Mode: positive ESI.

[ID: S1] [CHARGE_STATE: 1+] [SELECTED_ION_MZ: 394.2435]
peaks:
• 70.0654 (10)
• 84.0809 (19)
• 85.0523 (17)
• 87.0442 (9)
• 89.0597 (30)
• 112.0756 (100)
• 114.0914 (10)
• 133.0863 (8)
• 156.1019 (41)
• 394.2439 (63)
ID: Formula only (level 4): ion C18H36NO8+; adduct uncertain. Retention time: 172 s.
Assigned peaks: 70.0654: C4H8N+ | 84.0809: C5H10N+ | 87.0442: C4H7O2+ | 89.0597: C4H9O2+ | 112.0756: C6H10NO+ | 114.0914: C6H12NO+ | 133.0863: C6H13O3+ | 156.1019: C8H14NO2+ | 394.2439: C18H36NO8+ precursor

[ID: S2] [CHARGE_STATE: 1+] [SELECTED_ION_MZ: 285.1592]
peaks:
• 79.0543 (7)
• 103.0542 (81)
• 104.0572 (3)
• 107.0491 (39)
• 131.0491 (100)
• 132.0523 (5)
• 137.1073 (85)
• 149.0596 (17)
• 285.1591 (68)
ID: Composition C17H21N2O2+; not identified further. Retention time: 173 s.
Assigned peaks: 79.0543: C6H7+ | 103.0542: C8H7+ | 107.0491: C7H7O+ | 131.0491: C9H7O+ | 137.1073: C8H13N2+ | 149.0596: C9H9O2+ | 285.1591: C17H21N2O2+ precursor

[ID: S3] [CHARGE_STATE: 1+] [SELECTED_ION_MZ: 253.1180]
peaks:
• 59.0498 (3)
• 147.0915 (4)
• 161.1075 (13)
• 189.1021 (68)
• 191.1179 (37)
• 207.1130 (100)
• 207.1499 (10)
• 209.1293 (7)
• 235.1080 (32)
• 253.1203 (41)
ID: Ion C12H17N2O4+, likely [M+H]+ of C12H16N2O4; structure open. Retention time: 173 s.
Candidates for C12H16N2O4 [M+H]+, with the chance of each: 3-ethyl-2,5-pyrazinedipropanoic acid, CCc1nc(CCC(=O)O)cnc1CCC(=O)O, p=0.13 | O=C(O)C1=C(C2NCCCC2C(=O)O)NCC=C1, p=0.03 | not listed, p=0.84
Assigned peaks: 161.1075: C10H13N2+ (loss of C2H4O4) | 189.1021: C11H13N2O+ (loss of CH2O2 + H2O) | 191.1179: C11H15N2O+ (loss of CH2O3) | 207.1130: C11H15N2O2+ (loss of CH2O2) | 209.1293: C11H17N2O2+ (loss of CO2) | 235.1080: C12H15N2O3+ (loss of H2O) | 253.1203: C12H17N2O4+ precursor

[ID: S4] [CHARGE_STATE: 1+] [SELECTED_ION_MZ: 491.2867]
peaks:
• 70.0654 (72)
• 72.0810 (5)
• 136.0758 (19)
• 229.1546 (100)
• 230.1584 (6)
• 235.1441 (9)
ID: Composition C25H39N4O6+; not identified further. Class: Carboxylic acids and derivatives. Retention time: 173 s.
Assigned peaks: 70.0654: C4H8N+ | 72.0810: C4H10N+ | 136.0758: C8H10NO+ | 229.1546: C11H21N2O3+ | 235.1441: C13H19N2O2+

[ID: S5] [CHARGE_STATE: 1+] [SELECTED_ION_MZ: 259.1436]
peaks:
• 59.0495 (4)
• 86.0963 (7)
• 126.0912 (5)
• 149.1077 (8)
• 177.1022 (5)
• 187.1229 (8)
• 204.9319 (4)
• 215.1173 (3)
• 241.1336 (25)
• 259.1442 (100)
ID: Ion formula probably C15H19N2O2+. Retention time: 174 s.
Assigned peaks: 59.0495: C3H7O+ | 86.0963: C5H12N+ | 126.0912: C7H12NO+ | 149.1077: C9H13N2+ | 177.1022: C10H13N2O+ (loss of C5H6O) | 187.1229: C12H15N2+ (loss of C3H4O2) | 215.1173: C13H15N2O+ (loss of C2H4O) | 241.1336: C15H17N2O+ (loss of H2O) | 259.1442: C15H19N2O2+ precursor

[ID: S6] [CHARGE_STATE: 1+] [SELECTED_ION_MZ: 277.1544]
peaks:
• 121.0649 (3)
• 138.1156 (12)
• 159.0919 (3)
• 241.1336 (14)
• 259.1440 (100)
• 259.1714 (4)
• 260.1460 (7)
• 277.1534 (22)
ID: Composition C15H21N2O3+; not identified further. Retention time: 174 s.
Assigned peaks: 241.1336: C15H17N2O+ (loss of 2 H2O) | 259.1440: C15H19N2O2+ (loss of H2O) | 277.1534: C15H21N2O3+ precursor

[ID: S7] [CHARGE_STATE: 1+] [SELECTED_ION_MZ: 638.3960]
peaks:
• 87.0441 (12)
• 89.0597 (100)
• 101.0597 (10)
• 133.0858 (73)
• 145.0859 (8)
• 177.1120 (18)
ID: Ion C27H60NO15+, likely [M+NH4]+ of C27H56O15; structure open. Class: Glycerolipids. Retention time: 176 s.
Candidates for C27H56O15 [M+NH4]+, with the chance of each: OCCOCCOCCOCCOCCOCCOCCOCCOCCOCCOCCOCOCCOCCO, p=0.11 | OCCOCCOCCOCCOCCOCCOCC(O)COCCOCCOCCOCCOCCOCCO (in silico), p=0.10 | not listed, p=0.79
Assigned peaks: 87.0441: C4H7O2+ | 89.0597: C4H9O2+ | 101.0597: C5H9O2+ | 133.0858: C6H13O3+ | 145.0859: C7H13O3+ | 177.1120: C8H17O4+

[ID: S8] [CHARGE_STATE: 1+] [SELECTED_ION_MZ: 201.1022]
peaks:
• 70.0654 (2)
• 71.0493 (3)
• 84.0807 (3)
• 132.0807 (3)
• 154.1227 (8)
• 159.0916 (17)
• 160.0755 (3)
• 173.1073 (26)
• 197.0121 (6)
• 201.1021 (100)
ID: Composition C12H13N2O+; not identified further. Retention time: 176 s.
Candidates for C12H14N2O2 [M+H-H2O]+, with the chance of each: 3-(5,6-dimethyl-1H-benzimidazol-2-yl)propanoic acid, Cc1cc2nc(CCC(=O)O)[nH]c2cc1C, p=0.26 | not listed, p=0.74
Assigned peaks: 70.0654: C4H8N+ | 71.0493: C4H7O+ | 132.0807: C9H10N+ (loss of C3H3NO) | 159.0916: C10H11N2+ (loss of C2H2O) | 160.0755: C10H10NO+ (loss of C2H3N) | 173.1073: C11H13N2+ (loss of CO) | 201.1021: C12H13N2O+ precursor

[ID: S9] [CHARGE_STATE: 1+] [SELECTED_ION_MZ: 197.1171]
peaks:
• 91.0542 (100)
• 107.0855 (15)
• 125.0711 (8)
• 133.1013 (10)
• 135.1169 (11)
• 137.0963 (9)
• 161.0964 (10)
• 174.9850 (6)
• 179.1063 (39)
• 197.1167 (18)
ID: Composition C11H17O3+; not identified further. Retention time: 178 s.
Assigned peaks: 91.0542: C7H7+ | 107.0855: C8H11+ (loss of C3H6O3) | 133.1013: C10H13+ (loss of CH2O2 + H2O) | 135.1169: C10H15+ (loss of CH2O3) | 137.0963: C9H13O+ (loss of C2H4O2) | 161.0964: C11H13O+ (loss of 2 H2O) | 179.1063: C11H15O2+ (loss of H2O) | 197.1167: C11H17O3+ precursor

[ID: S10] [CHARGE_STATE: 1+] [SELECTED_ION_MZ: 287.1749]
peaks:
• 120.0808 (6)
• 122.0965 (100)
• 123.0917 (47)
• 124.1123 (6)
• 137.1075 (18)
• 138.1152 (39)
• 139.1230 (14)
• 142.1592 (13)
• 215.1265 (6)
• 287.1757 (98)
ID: Ion C17H23N2O2+, likely [M+H]+ of C17H22N2O2; structure open. Retention time: 179 s.
Assigned peaks: 120.0808: C8H10N+ | 122.0965: C8H12N+ | 123.0917: C7H11N2+ | 124.1123: C8H14N+ | 137.1075: C8H13N2+ | 139.1230: C8H15N2+ | 287.1757: C17H23N2O2+ precursor

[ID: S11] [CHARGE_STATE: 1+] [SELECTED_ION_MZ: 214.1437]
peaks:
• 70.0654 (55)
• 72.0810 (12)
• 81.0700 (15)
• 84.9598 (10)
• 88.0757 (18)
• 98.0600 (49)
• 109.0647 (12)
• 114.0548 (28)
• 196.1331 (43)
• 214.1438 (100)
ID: Composition C11H20NO3+; not identified further. Retention time: 183 s.
Assigned peaks: 70.0654: C4H8N+ | 72.0810: C4H10N+ | 81.0700: C6H9+ | 88.0757: C4H10NO+ | 98.0600: C5H8NO+ | 109.0647: C7H9O+ | 114.0548: C5H8NO2+ | 196.1331: C11H18NO2+ (loss of H2O) | 214.1438: C11H20NO3+ precursor

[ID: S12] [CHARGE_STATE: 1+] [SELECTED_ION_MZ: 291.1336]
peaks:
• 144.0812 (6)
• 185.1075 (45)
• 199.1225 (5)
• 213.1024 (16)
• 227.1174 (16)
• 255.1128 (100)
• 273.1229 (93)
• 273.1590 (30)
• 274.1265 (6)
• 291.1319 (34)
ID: Ion C15H19N2O4+, likely [M+H]+ of C15H18N2O4; structure open. Retention time: 184 s.
Candidates for C15H18N2O4 [M+H]+, with the chance of each: Cn1c(CCCO)c(CO)c2c1C(=O)C=C(N1CC1)C2=O, p=0.08 | O=C(O)CCC(NCCc1c[nH]c2ccccc12)C(=O)O, p=0.05 | O=C(O)CC(O)CC(=O)NCCc1c[nH]c2ccccc12 (in silico), p=0.04 | not listed, p=0.83
Assigned peaks: 144.0812: C10H10N+ | 185.1075: C12H13N2+ | 199.1225: C13H15N2+ (loss of C2H4O4) | 213.1024: C13H13N2O+ (loss of C2H6O3) | 227.1174: C14H15N2O+ (loss of CH2O2 + H2O) | 255.1128: C15H15N2O2+ (loss of 2 H2O) | 273.1229: C15H17N2O3+ (loss of H2O) | 291.1319: C15H19N2O4+ precursor

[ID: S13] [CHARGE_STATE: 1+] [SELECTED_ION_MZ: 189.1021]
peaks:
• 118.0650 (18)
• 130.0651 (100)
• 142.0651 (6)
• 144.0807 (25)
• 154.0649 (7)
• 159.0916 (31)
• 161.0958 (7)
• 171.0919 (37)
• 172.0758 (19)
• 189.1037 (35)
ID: Ion C11H13N2O+, likely [M+H]+ of C11H12N2O; structure open. Class: Indoles and derivatives. Retention time: 184 s.
Candidates for C11H12N2O [M+H]+, with the chance of each: 2-(1H-indol-3-ylmethylamino)acetaldehyde, O=CCNCc1c[nH]c2ccccc12, p=0.07 | 2-amino-3-(1H-indol-3-yl)propanal, NC(C=O)Cc1c[nH]c2ccccc12, p=0.05 | not listed, p=0.88
Assigned peaks: 118.0650: C8H8N+ (loss of C3H5NO) | 130.0651: C9H8N+ (loss of C2H5NO) | 142.0651: C10H8N+ (loss of CH5NO) | 144.0807: C10H10N+ (loss of CH3NO) | 154.0649: C11H8N+ (loss of H2O + NH3) | 159.0916: C10H11N2+ (loss of CH2O) | 171.0919: C11H11N2+ (loss of H2O) | 172.0758: C11H10NO+ (loss of NH3) | 189.1037: C11H13N2O+ precursor

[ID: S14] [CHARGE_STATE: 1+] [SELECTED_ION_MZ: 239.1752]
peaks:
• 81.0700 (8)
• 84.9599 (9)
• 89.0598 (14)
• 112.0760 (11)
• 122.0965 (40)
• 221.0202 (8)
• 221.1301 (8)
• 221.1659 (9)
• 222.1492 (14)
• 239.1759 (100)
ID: Composition C13H23N2O2+; not identified further. Retention time: 186 s.
Candidates, with the chance of each: C=C1CCN2CCC(OC(=O)C(C)=CC)C12 as [M+NH4]+, p=0.16 | CC=C(C)C(=O)OC1CC2C=CC(C1)N2C as [M+NH4]+, p=0.07 | tert-butyl N-[(4-cyanocyclohexyl)methyl]carbamate, CC(C)(C)OC(=O)NCC1CCC(C#N)CC1 as [M+H]+, p=0.05 | not listed, p=0.72
Assigned peaks: 81.0700: C6H9+ | 112.0760: C6H10NO+ | 122.0965: C8H12N+ | 222.1492: C13H20NO2+ (loss of NH3) | 239.1759: C13H23N2O2+ precursor

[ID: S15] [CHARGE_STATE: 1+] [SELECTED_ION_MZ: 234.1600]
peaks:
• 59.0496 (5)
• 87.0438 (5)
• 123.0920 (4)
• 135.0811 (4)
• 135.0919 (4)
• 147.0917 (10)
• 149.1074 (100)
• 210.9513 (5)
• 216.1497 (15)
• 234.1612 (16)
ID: Ion C13H20N3O+, likely [M+H]+ of C13H19N3O; structure open. Retention time: 188 s.
Assigned peaks: 59.0496: C3H7O+ | 147.0917: C9H11N2+ (loss of C4H9NO) | 149.1074: C9H13N2+ (loss of C4H7NO) | 216.1497: C13H18N3+ (loss of H2O) | 234.1612: C13H20N3O+ precursor

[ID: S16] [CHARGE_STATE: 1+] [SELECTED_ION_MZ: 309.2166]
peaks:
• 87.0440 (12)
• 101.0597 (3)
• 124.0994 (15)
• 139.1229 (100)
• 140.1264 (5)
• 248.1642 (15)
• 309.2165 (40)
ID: Ion formula probably C17H29N2O3+. Retention time: 188 s.
Assigned peaks: 87.0440: C4H7O2+ | 139.1229: C8H15N2+ | 248.1642: C15H22NO2+ (loss of C2H7NO) | 309.2165: C17H29N2O3+ precursor

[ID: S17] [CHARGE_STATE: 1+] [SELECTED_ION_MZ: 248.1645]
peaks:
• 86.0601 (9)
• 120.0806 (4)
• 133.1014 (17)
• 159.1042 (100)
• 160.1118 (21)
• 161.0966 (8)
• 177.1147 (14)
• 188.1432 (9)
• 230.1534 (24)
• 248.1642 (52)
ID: Composition C15H22NO2+; not identified further. Retention time: 190 s.
Assigned peaks: 86.0601: C4H8NO+ | 120.0806: C8H10N+ | 133.1014: C10H13+ | 159.1042: C11H13N+• | 160.1118: C11H14N+ (loss of C4H8O2) | 161.0966: C11H13O+ (loss of C4H9NO) | 188.1432: C13H18N+ (loss of C2H4O2) | 230.1534: C15H20NO+ (loss of H2O) | 248.1642: C15H22NO2+ precursor

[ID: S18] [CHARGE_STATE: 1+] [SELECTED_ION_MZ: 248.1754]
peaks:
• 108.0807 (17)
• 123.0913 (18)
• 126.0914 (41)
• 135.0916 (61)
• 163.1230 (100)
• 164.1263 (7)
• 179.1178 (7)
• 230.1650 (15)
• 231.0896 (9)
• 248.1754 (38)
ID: Ion formula probably C14H22N3O+. Retention time: 198 s.
Assigned peaks: 108.0807: C7H10N+ | 123.0913: C7H11N2+ | 126.0914: C7H12NO+ | 135.0916: C8H11N2+ | 163.1230: C10H15N2+ (loss of C4H7NO) | 179.1178: C10H15N2O+ (loss of C4H7N) | 230.1650: C14H20N3+ (loss of H2O) | 248.1754: C14H22N3O+ precursor

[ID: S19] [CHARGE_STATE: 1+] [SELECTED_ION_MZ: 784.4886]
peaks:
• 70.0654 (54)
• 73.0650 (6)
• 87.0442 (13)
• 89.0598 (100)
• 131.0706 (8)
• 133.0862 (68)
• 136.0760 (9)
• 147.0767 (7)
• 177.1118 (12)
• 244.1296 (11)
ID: Composition C34H74NO18+; not identified further. Class: Organooxygen compounds. Retention time: 200 s.
Assigned peaks: 73.0650: C4H9O+ | 87.0442: C4H7O2+ | 89.0598: C4H9O2+ | 131.0706: C6H11O3+ | 133.0862: C6H13O3+ | 177.1118: C8H17O4+

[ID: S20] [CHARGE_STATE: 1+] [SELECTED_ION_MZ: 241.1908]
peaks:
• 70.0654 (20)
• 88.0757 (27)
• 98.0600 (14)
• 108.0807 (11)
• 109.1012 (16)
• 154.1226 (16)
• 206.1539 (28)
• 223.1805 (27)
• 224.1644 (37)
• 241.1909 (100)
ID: Composition C13H25N2O2+; not identified further. Retention time: 200 s.
Assigned peaks: 70.0654: C4H8N+ | 88.0757: C4H10NO+ | 98.0600: C5H8NO+ | 108.0807: C7H10N+ | 109.1012: C8H13+ | 154.1226: C9H16NO+ (loss of C4H9NO) | 206.1539: C13H20NO+ (loss of H2O + NH3) | 223.1805: C13H23N2O+ (loss of H2O) | 224.1644: C13H22NO2+ (loss of NH3) | 241.1909: C13H25N2O2+ precursor

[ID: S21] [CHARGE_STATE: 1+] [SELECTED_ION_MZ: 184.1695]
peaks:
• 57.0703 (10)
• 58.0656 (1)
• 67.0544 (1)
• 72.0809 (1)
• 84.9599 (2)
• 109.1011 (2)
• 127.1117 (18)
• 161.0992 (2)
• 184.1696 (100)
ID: Composition C11H22NO+; not identified further. May be an in-source fragment. Retention time: 208 s.
Assigned peaks: 57.0703: C4H9+ | 58.0656: C3H8N+ | 67.0544: C5H7+ | 72.0809: C4H10N+ | 109.1011: C8H13+ (loss of C3H9NO) | 127.1117: C8H15O+ (loss of C3H7N) | 184.1696: C11H22NO+ precursor

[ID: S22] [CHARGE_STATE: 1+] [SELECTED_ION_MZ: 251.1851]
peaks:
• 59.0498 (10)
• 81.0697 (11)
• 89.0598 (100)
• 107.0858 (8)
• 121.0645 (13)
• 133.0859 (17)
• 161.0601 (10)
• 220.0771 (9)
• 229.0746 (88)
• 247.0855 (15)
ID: Ion C12H27O5+, likely [M+H]+ of C12H26O5; structure open. Class: Organooxygen compounds. Retention time: 209 s.
Candidates for C12H26O5 [M+H]+, with the chance of each: Tetraethyleneglycol monobutyl ether, CCCCOCCOCCOCCOCCO, p=0.12 | not listed, p=0.88
Assigned peaks: 59.0498: C3H7O+ | 81.0697: C6H9+ | 89.0598: C4H9O2+ | 107.0858: C8H11+ | 121.0645: C8H9O+ | 133.0859: C6H13O3+

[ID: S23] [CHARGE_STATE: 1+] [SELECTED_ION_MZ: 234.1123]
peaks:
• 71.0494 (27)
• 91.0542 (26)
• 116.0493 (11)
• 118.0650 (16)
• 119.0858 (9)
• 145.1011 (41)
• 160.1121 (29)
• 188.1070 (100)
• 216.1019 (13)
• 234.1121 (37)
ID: Ion C13H16NO3+, likely [M+H]+ of C13H15NO3; structure open. Retention time: 209 s.
Assigned peaks: 71.0494: C4H7O+ | 91.0542: C7H7+ | 116.0493: C8H6N+ | 118.0650: C8H8N+ | 119.0858: C9H11+ | 145.1011: C11H13+ (loss of C2H3NO3) | 160.1121: C11H14N+ (loss of C2H2O3) | 188.1070: C12H14NO+ (loss of CH2O2) | 216.1019: C13H14NO2+ (loss of H2O) | 234.1121: C13H16NO3+ precursor

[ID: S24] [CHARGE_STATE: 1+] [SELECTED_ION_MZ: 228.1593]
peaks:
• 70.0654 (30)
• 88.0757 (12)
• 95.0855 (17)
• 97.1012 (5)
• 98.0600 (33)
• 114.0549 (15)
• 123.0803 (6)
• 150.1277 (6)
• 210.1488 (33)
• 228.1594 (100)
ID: Composition C12H22NO3+; not identified further. Retention time: 210 s.
Assigned peaks: 70.0654: C4H8N+ | 88.0757: C4H10NO+ | 95.0855: C7H11+ | 97.1012: C7H13+ | 98.0600: C5H8NO+ | 114.0549: C5H8NO2+ | 123.0803: C8H11O+ | 150.1277: C10H16N+ (loss of C2H6O3) | 210.1488: C12H20NO2+ (loss of H2O) | 228.1594: C12H22NO3+ precursor

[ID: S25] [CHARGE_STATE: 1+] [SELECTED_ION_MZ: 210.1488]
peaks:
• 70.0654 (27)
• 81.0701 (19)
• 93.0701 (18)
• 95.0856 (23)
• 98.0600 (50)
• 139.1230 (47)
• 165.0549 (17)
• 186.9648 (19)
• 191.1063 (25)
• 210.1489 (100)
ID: Composition C12H20NO2+; not identified further. Retention time: 210 s.
Assigned peaks: 70.0654: C4H8N+ | 81.0701: C6H9+ | 93.0701: C7H9+ | 95.0856: C7H11+ | 98.0600: C5H8NO+ | 210.1489: C12H20NO2+ precursor

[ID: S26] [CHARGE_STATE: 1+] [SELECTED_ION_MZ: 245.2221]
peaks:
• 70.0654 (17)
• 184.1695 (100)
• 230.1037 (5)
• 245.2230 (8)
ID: Ion C13H29N2O2+, likely [M+H]+ of C13H28N2O2; structure open. Retention time: 212 s.
Candidates for C13H28N2O2 [M+H]+, with the chance of each: N,N-dimethyl-3-(octanoylamino)propan-1-amine oxide, CCCCCCCC(=O)NCCC[N+](C)(C)[O-], p=0.51 | not listed, p=0.49
Assigned peaks: 70.0654: C4H8N+ | 184.1695: C11H22NO+ (loss of C2H7NO) | 245.2230: C13H29N2O2+ precursor

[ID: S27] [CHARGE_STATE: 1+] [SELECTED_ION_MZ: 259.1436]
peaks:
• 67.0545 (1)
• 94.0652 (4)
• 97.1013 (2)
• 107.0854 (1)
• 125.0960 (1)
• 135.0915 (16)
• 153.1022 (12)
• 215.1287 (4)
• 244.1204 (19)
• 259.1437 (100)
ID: Ion C15H19N2O2+, likely [M+H]+ of C15H18N2O2; structure open. Class: Phenols. Retention time: 212 s.
Candidates for C15H18N2O2 [M+H]+, with the chance of each: COc1cc(Cc2nc(C)c(C)nc2C)ccc1O (in silico), p=0.13 | COc1ccc(Cc2nc(C)c(C)nc2C)cc1O (in silico), p=0.04 | not listed, p=0.83
Assigned peaks: 67.0545: C5H7+ | 94.0652: C6H8N+ | 97.1013: C7H13+ | 107.0854: C8H11+ | 125.0960: C8H13O+ | 135.0915: C8H11N2+ | 153.1022: C8H13N2O+ | 244.1204: C14H16N2O2+• | 259.1437: C15H19N2O2+ precursor

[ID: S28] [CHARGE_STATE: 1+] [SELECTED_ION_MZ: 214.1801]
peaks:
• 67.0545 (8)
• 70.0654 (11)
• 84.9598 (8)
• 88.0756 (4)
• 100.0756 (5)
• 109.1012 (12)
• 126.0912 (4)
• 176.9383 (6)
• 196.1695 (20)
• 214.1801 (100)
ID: Composition C12H24NO2+; not identified further. Retention time: 215 s.
Assigned peaks: 67.0545: C5H7+ | 70.0654: C4H8N+ | 88.0756: C4H10NO+ | 100.0756: C5H10NO+ | 109.1012: C8H13+ | 126.0912: C7H12NO+ (loss of C5H12O) | 196.1695: C12H22NO+ (loss of H2O) | 214.1801: C12H24NO2+ precursor

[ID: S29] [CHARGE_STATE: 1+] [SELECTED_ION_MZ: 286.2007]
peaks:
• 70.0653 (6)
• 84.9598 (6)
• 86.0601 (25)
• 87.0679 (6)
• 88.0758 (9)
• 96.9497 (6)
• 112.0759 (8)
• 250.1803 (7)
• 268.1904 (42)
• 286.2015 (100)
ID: Composition C15H28NO4+; not identified further. Retention time: 216 s.
Assigned peaks: 70.0653: C4H8N+ | 86.0601: C4H8NO+ | 88.0758: C4H10NO+ | 112.0759: C6H10NO+ | 250.1803: C15H24NO2+ (loss of 2 H2O) | 268.1904: C15H26NO3+ (loss of H2O) | 286.2015: C15H28NO4+ precursor

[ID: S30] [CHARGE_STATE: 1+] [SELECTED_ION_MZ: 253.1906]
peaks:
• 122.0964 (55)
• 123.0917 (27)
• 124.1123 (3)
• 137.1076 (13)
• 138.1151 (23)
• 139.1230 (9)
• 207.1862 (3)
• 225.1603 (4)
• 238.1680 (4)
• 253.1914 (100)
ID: Ion C14H25N2O2+, likely [M+H]+ of C14H24N2O2; structure open. Class: Carboxylic acids and derivatives. Retention time: 219 s.
Assigned peaks: 122.0964: C8H12N+ | 123.0917: C7H11N2+ | 124.1123: C8H14N+ | 137.1076: C8H13N2+ | 139.1230: C8H15N2+ | 207.1862: C13H23N2+ (loss of CH2O2) | 225.1603: C12H21N2O2+ (loss of C2H4) | 253.1914: C14H25N2O2+ precursor

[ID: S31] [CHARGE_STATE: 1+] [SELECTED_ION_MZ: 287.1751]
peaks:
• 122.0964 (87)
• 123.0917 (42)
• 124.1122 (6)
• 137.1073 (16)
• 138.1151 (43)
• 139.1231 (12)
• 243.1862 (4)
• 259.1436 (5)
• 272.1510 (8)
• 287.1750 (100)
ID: Ion C17H23N2O2+, likely [M+H]+ of C17H22N2O2; structure open. Retention time: 220 s.
Assigned peaks: 122.0964: C8H12N+ | 123.0917: C7H11N2+ | 124.1122: C8H14N+ | 137.1073: C8H13N2+ | 139.1231: C8H15N2+ | 243.1862: C16H23N2+ (loss of CO2) | 259.1436: C15H19N2O2+ (loss of C2H4) | 287.1750: C17H23N2O2+ precursor

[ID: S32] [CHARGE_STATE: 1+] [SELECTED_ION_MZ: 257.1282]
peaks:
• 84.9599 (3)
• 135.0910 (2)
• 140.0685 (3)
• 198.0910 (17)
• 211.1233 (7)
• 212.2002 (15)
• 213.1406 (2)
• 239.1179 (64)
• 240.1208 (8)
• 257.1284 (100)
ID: Composition C15H17N2O2+; not identified further. Retention time: 225 s.
Assigned peaks: 198.0910: C13H12NO+ (loss of C2H5NO) | 211.1233: C14H15N2+ (loss of CH2O2) | 239.1179: C15H15N2O+ (loss of H2O) | 257.1284: C15H17N2O2+ precursor

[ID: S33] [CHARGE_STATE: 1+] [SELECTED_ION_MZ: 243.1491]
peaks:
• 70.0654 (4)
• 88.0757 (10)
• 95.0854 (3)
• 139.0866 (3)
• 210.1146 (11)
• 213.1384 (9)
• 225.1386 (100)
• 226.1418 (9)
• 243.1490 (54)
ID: Ion C15H19N2O+, likely [M+H]+ of C15H18N2O; structure open. Retention time: 227 s.
Assigned peaks: 88.0757: C4H10NO+ | 210.1146: C14H14N2+• | 213.1384: C14H17N2+ (loss of CH2O) | 225.1386: C15H17N2+ (loss of H2O) | 243.1490: C15H19N2O+ precursor

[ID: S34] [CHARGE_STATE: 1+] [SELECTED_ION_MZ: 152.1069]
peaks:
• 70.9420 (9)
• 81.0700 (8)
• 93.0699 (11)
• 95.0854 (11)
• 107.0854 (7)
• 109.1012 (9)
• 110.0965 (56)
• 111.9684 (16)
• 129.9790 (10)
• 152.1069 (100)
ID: Composition C9H14NO+; not identified further. Retention time: 233 s.
Candidates for C9H15NO2 [M+H-H2O]+, with the chance of each: aceclidine, CC(=O)OC1CN2CCC1CC2, p=0.30 | not listed, p=0.70
Assigned peaks: 81.0700: C6H9+ (loss of C3H5NO) | 93.0699: C7H9+ (loss of C2H5NO) | 95.0854: C7H11+ (loss of C2H3NO) | 107.0854: C8H11+ (loss of CH3NO) | 109.1012: C8H13+ (loss of HNCO) | 110.0965: C7H12N+ (loss of C2H2O) | 152.1069: C9H14NO+ precursor

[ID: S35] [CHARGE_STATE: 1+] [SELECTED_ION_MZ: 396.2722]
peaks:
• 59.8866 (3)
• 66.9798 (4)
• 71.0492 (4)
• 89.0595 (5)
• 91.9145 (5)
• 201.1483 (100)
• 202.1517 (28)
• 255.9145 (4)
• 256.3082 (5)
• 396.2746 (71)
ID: Unknown. Retention time: 235 s.

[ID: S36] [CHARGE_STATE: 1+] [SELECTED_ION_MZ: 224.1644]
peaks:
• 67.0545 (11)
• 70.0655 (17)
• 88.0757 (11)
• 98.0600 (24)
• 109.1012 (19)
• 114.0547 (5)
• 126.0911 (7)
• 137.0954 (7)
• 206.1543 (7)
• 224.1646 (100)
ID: Composition C13H22NO2+; not identified further. Retention time: 237 s.
Assigned peaks: 67.0545: C5H7+ | 70.0655: C4H8N+ | 88.0757: C4H10NO+ | 98.0600: C5H8NO+ | 109.1012: C8H13+ | 114.0547: C5H8NO2+ | 126.0911: C7H12NO+ (loss of C6H10O) | 137.0954: C9H13O+ (loss of C4H9NO) | 206.1543: C13H20NO+ (loss of H2O) | 224.1646: C13H22NO2+ precursor

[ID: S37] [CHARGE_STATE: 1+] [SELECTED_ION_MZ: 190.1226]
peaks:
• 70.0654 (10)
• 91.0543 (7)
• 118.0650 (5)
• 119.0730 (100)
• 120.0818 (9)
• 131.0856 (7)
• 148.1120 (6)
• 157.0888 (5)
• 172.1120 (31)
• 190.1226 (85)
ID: Composition C12H16NO+; not identified further. Retention time: 245 s.
Candidates for C12H17NO2 [M+H-H2O]+, with the chance of each: CC(=O)C(C)NCC(O)c1ccccc1 (in silico), p=0.16 | not listed, p=0.84
Assigned peaks: 70.0654: C4H8N+ | 91.0543: C7H7+ (loss of C5H9NO) | 118.0650: C8H8N+ (loss of C4H8O) | 119.0730: C8H9N+• | 120.0818: C8H10N+ (loss of C4H6O) | 131.0856: C10H11+ (loss of C2H5NO) | 148.1120: C10H14N+ (loss of C2H2O) | 172.1120: C12H14N+ (loss of H2O) | 190.1226: C12H16NO+ precursor

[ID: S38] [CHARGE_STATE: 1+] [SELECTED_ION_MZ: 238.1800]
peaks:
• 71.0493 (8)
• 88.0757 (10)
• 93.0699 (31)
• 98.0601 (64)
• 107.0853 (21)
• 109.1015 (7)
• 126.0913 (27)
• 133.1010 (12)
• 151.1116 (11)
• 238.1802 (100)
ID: Composition C14H24NO2+; not identified further. Retention time: 245 s.
Assigned peaks: 71.0493: C4H7O+ | 88.0757: C4H10NO+ | 93.0699: C7H9+ | 98.0601: C5H8NO+ | 107.0853: C8H11+ | 109.1015: C8H13+ | 126.0913: C7H12NO+ | 133.1010: C10H13+ | 151.1116: C10H15O+ (loss of C4H9NO) | 238.1802: C14H24NO2+ precursor

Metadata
Species: Homo sapiens
MS platform: Q Exactive
Extract: 80% methanol
Material: saliva
Time: 19:00 h
Data set: SEED - Saliva Dataset
Accession: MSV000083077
